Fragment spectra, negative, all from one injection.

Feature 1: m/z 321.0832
85.0289 = 1 C4H5O2- / 96.9595 = 1 / 113.0238 = 1 C5H5O3- / 116.9278 = 1 / 129.0186 = 1 C5H5O4- / 157.0137 = 1 C6H5O5- / 174.0165 = 5 C6H6O6-• / 217.0714 = 1 C9H13O6- / 241.0551 = 1 C7H13O9- (C5H4O lost) / 261.0614 = 11 C10H13O8- (C2H4O2 lost) / 262.0648 = 1 / 277.0013 = 2 / 321.0826 = 100 C12H17O10- precursor
What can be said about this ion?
Composition C12H17O10-; not identified further. Collision energy 20.

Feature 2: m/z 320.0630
110.0244 = 100 C5H4NO2- / 111.0084 = 13 C5H3O3- / 111.0276 = 2 / 128.0350 = 42 C5H6NO3- / 146.0456 = 2 / 172.0614 = 7 C7H10NO4- / 196.0615 = 8 C9H10NO4- / 216.0514 = 7 C8H10NO6- / 240.0515 = 35 C10H10NO6- (CH4O4 lost) / 284.0415 = 4 C11H10NO8- (2 H2O lost)
What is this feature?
Composition C11H14NO10-; not identified further. Likely class: Carboxylic acids and derivatives. Collision energy 25.

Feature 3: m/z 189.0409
99.0088 = 2 C4H3O3- (C3H6O3 lost) / 129.0194 = 42 C5H5O4- (C2H4O2 lost) / 174.0172 = 9 C6H6O6-• / 189.0406 = 100 C7H9O6- precursor
What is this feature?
Composition C7H9O6-; not identified further. Collision energy 10.

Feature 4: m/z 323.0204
111.0199 = 100 C4H3N2O2- / 210.9920 = 5 C5H7O7S-
What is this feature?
Ion C9H11N2O9S-, likely [M-H]- of C9H12N2O9S; structure open. Collision energy 40.
Candidates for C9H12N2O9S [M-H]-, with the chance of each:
O=c1ccn(C2OC(CO)C(OS(=O)(=O)O)C2O)c(=O)[nH]1 15%
O=c1ccn(C2OC(COS(=O)(=O)O)C(O)C2O)c(=O)[nH]1 6%
other 79%

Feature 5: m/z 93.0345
65.0142 = 1 / 65.0395 = 5 C5H5- (CO lost) / 93.0344 = 100 C6H5O- precursor
Annotation?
Composition C6H5O-; not identified further. Collision energy 30.

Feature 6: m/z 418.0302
96.9593 = 100 HO4S- / 128.0346 = 3 / 240.0510 = 37 C10H10NO6- / 241.0543 = 2 / 284.0409 = 3 / 302.0514 = 39 / 303.0549 = 3 / 320.0620 = 9 C11H14NO10- (H2O4S lost)
Best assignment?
Ion C11H16NO14S-, likely [M-H]- of C11H17NO14S; structure open. Likely class: Carboxylic acids and derivatives. Collision energy 20.
Candidates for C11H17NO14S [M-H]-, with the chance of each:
O=C(O)CCC(NC(=O)C(O)C(O)C(OS(=O)(=O)O)C(O)C(=O)O)C(=O)O (in silico) 6%
O=C(O)CCC(NC(=O)C(O)C(OS(=O)(=O)O)C(O)C(O)C(=O)O)C(=O)O (in silico) 5%
O=C(O)CCC(NC(=O)C(OS(=O)(=O)O)C(O)C(O)C(O)C(=O)O)C(=O)O (in silico) 4%
other 85%

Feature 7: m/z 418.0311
96.9599 = 100 HO4S- / 129.0191 = 3 / 173.0090 = 2 / 240.0515 = 21 C10H10NO6- / 302.0519 = 70 / 320.0625 = 43 C11H14NO10- (H2O4S lost) / 374.0199 = 4
Best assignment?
Composition C11H16NO14S-; not identified further. Collision energy 15.

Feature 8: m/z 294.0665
59.0137 = 3 / 71.0137 = 12 C3H3O2- / 74.9909 = 100 C2H3OS- / 84.0454 = 5 C4H6NO- / 105.0015 = 31 C3H5O2S- / 128.0352 = 6 C5H6NO3- / 162.0231 = 2 / 164.0578 = 3
Best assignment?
Ion C10H16NO7S-, likely [M-H]- of C10H17NO7S; structure open. Likely class: Carboxylic acids and derivatives. Collision energy 40.
Candidates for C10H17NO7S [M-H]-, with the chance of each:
CC(=O)NC(CSC1OC(CO)C(O)C1O)C(=O)O 8%
CC(=O)NC(CSC1OCC(O)C(O)C1O)C(=O)O (in silico) 6%
other 86%

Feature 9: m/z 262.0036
83.0501 = 3 C5H7O- / 96.9600 = 43 HO4S- / 98.0247 = 4 C4H4NO2- / 99.0087 = 5 C4H3O3- / 115.0400 = 3 / 145.0506 = 6 / 162.0772 = 3 / 164.0353 = 67 C8H6NO3- (H2O4S lost) / 182.0459 = 49 C8H8NO4- (SO3 lost) / 182.0818 = 2 / 200.0929 = 4 / 226.0723 = 1 / 244.0829 = 12 / 262.0030 = 100 C8H8NO7S- precursor
Best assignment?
Composition C8H8NO7S-; not identified further. Collision energy 20.

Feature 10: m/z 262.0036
83.0502 = 3 / 96.9600 = 27 HO4S- / 98.0247 = 6 C4H4NO2- / 99.0087 = 3 / 115.0400 = 3 / 164.0353 = 100 C8H6NO3- (H2O4S lost) / 182.0460 = 13 C8H8NO4- (SO3 lost) / 262.0030 = 5 C8H8NO7S- precursor
Best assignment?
Composition C8H8NO7S-; not identified further. Collision energy 30.

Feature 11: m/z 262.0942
59.0137 = 10 C2H3O2- / 79.9573 = 10 / 83.0501 = 44 C5H7O- / 87.0273 = 8 / 96.9600 = 5 / 98.0247 = 100 C4H4NO2- / 99.0087 = 45 C4H3O3- / 101.0243 = 7 C4H5O3- / 114.0559 = 8 C5H8NO2- / 115.0400 = 46 C5H7O3- / 139.0400 = 15 C7H7O3- / 144.0666 = 10 C6H10NO3- / 145.0506 = 19 C6H9O4- / 146.0611 = 6 C9H8NO- / 162.0772 = 19 C6H12NO4- / 164.0353 = 8 C8H6NO3- (C2H10O4 lost) / 164.0716 = 6 C9H10NO2- (CH6O5 lost) / 175.0435 = 10 / 182.0823 = 9 C9H12NO3- (CH4O4 lost) / 183.0299 = 23 C8H7O5- (C2H9NO2 lost) / 200.0930 = 8 C9H14NO4- (CH2O3 lost) / 244.0829 = 7 C10H14NO6- (H2O lost)
Best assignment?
Ion C10H16NO7-, likely [M-H]- of C10H17NO7; structure open. Collision energy 30.

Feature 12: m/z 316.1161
113.0243 = 1 C5H5O3- / 171.0411 = 2 C6H7N2O4- / 183.0776 = 1 C8H11N2O3- / 201.0519 = 2 C7H9N2O5- / 201.0882 = 5 C8H13N2O4- / 268.0942 = 2 C11H14N3O5- (CH4O2 lost) / 278.0887 = 1 / 286.1048 = 7 C11H16N3O6- (CH2O lost) / 298.1050 = 5 C12H16N3O6- (H2O lost) / 298.9971 = 1 / 316.1154 = 100 C12H18N3O7- precursor
Which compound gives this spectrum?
Ion C12H18N3O7-, likely [M-H]- of C12H19N3O7; structure open. Collision energy 10.
Candidates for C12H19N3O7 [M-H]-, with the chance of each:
Asp-Ser-Pro, NC(CC(=O)O)C(=O)NC(CO)C(=O)N1CCCC1C(=O)O 39%
Pro-Ser-Asp, O=C(O)CC(NC(=O)C(CO)NC(=O)C1CCCN1)C(=O)O 7%
other 54%

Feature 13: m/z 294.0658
71.0133 = 9 C3H3O2- / 74.9905 = 100 C2H3OS- / 84.0450 = 7 C4H6NO- / 96.9596 = 5 HO4S- / 105.0011 = 20 C3H5O2S- / 111.0082 = 8 C5H3O3- / 128.0348 = 19 C5H6NO3- / 160.9320 = 3 / 162.0226 = 9 C5H8NO3S- / 165.0223 = 6 C5H9O4S-
Annotation?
Ion C10H16NO7S-, likely [M-H]- of C10H17NO7S; structure open. Collision energy 30.
Candidates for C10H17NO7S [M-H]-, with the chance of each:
CC(=O)NC(CSC1OC(CO)C(O)C1O)C(=O)O 8%
CC(=O)NC(CSC1OCC(O)C(O)C1O)C(=O)O (in silico) 6%
other 86%

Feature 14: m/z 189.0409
99.0088 = 9 C4H3O3- (C3H6O3 lost) / 113.9959 = 3 / 129.0193 = 100 C5H5O4- (C2H4O2 lost) / 174.0172 = 24 C6H6O6-• / 189.0407 = 66 C7H9O6- precursor
What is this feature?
Composition C7H9O6-; not identified further. Collision energy 15.

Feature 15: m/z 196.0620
110.0246 = 100 C5H4NO2- (C4H6O2 lost) / 111.0086 = 3 / 152.0717 = 3 / 196.0616 = 70 C9H10NO4- precursor
Annotation?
Ion C9H10NO4-, likely [M-H]- of C9H11NO4; structure open. Collision energy 10.

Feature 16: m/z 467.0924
296.0887 = 1 / 314.0994 = 4 / 346.0715 = 8 C12H16N3O7S- / 348.0872 = 1 C12H18N3O7S- / 380.0591 = 1 C12H18N3O7S2- (C3H5NO2 lost) / 449.0809 = 1 C15H21N4O8S2- (H2O lost) / 467.0913 = 100 C15H23N4O9S2- precursor
What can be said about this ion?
Ion C15H23N4O9S2-, likely [M-H]- of C15H24N4O9S2; structure open. Collision energy 10.

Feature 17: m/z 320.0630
86.0244 = 3 / 110.0244 = 100 C5H4NO2- / 111.0084 = 11 C5H3O3- / 128.0350 = 25 C5H6NO3- / 146.0457 = 3 / 172.0614 = 8 C7H10NO4- / 196.0615 = 4 C9H10NO4- / 216.0514 = 3 / 240.0515 = 9 C10H10NO6- (CH4O4 lost)
Which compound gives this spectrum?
Ion C11H14NO10-, likely [M-H]- of C11H15NO10; structure open. Likely class: Carboxylic acids and derivatives. Collision energy 30.
Candidates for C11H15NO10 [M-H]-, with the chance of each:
O=C(O)CCC(NC(=O)CC(O)(CC(=O)O)C(=O)O)C(=O)O 47%
O=C(O)CCC(NC(=O)C(O)(CC(=O)O)CC(=O)O)C(=O)O 30%
other 23%

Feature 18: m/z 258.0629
82.0298 = 2 / 94.0298 = 2 / 150.0562 = 4 / 152.0717 = 100 C8H10NO2- / 178.0511 = 5 C9H8NO3- (CH4O4 lost) / 196.0617 = 7 C9H10NO4- (CH2O3 lost) / 240.0518 = 5 C10H10NO6- (H2O lost)
Which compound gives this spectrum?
Ion C10H12NO7-, likely [M-H]- of C10H13NO7; structure open. Collision energy 25.

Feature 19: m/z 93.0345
65.0142 = 1 / 65.0395 = 2 C5H5- (CO lost) / 93.0344 = 100 C6H5O- precursor
Best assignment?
Composition C6H5O-; not identified further. Collision energy 25.

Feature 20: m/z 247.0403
56.0504 = 9 C3H6N- / 68.0504 = 10 C4H6N- / 74.0246 = 100 C2H4NO2- / 80.9650 = 4 / 84.0453 = 3 / 110.0484 = 3 / 111.0562 = 4 C5H7N2O- / 113.0719 = 4 / 123.0563 = 5 C6H7N2O- / 125.0719 = 18 C6H9N2O- / 128.0351 = 2 / 139.0512 = 46 C6H7N2O2- / 151.0512 = 2 / 152.9175 = 2 / 157.0618 = 5 C6H9N2O3- (C2H2O2S lost) / 172.9768 = 7 / 183.0411 = 3
What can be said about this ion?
Ion C8H11N2O5S-, likely [M-H]- of C8H12N2O5S; structure open. Likely class: Carboxylic acids and derivatives. Collision energy 40.

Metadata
Species named by the depositors: Homo sapiens
Title: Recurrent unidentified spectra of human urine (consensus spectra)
